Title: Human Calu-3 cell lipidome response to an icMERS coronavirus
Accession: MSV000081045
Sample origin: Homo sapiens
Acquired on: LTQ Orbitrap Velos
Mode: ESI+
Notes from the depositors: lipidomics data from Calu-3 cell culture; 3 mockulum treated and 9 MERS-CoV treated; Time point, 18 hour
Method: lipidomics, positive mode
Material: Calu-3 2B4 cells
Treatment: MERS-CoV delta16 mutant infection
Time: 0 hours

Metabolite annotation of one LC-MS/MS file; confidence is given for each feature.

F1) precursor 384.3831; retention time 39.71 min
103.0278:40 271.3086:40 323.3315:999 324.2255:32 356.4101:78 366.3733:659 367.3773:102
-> The ion is C24H50NO2+.
Chance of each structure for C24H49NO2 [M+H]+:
  NAE 22:0, CCCCCCCCCCCCCCCCCCCCCC(=O)NCCO, p=0.13
  not listed, p=0.87
Annotated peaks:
  m/z 323.3315 C22H43O+ loss of C2H7NO
  m/z 366.3733 C24H48NO+ loss of H2O

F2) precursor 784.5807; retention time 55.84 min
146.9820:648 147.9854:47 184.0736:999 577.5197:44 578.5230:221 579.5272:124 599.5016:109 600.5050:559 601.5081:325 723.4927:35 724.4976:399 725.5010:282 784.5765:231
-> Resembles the [M+Na]+ spectrum of PC 34:1 (m/z 782.5670); the precursor differs by +H2. Ion C42H84NNaO8P+, neutral C42H84NO8P. Treat the relationship as a lead only.
Annotated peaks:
  m/z 146.9820 C2H5NaO4P+
  m/z 784.5765 precursor

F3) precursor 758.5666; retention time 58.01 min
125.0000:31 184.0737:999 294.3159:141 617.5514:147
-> Precursor ion composition C42H81NO8P+; no structure assigned.
Annotated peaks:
  m/z 184.0737 C5H15NO4P+
  m/z 294.3159 C20H40N+
  m/z 617.5514 C40H73O4+

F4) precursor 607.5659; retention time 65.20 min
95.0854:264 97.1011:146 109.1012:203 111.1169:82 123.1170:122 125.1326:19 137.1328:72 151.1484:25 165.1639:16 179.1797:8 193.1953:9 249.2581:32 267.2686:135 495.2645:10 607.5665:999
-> The ion is C39H75O4+. Class: Glycerolipids.
Annotated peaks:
  m/z 95.0854 C7H11+
  m/z 97.1011 C7H13+
  m/z 109.1012 C8H13+
  m/z 111.1169 C8H15+
  m/z 123.1170 C9H15+
  m/z 125.1326 C9H17+
  m/z 137.1328 C10H17+
  m/z 151.1484 C11H19+
  m/z 165.1639 C12H21+
  m/z 249.2581 C18H33+
  m/z 267.2686 C18H35O+
  m/z 607.5665 precursor

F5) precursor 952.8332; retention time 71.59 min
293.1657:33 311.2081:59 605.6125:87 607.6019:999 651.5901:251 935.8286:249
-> The ion is C61H110NO6+. Class: Glycerolipids.
Annotated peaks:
  m/z 607.6019 C40H79O3+
  m/z 935.8286 C61H109NO5+•

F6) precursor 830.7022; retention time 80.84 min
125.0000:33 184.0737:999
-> [M+H]+ of PC O-40:1, C48H96NO7P.
Annotated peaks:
  m/z 184.0737 C5H15NO4P+
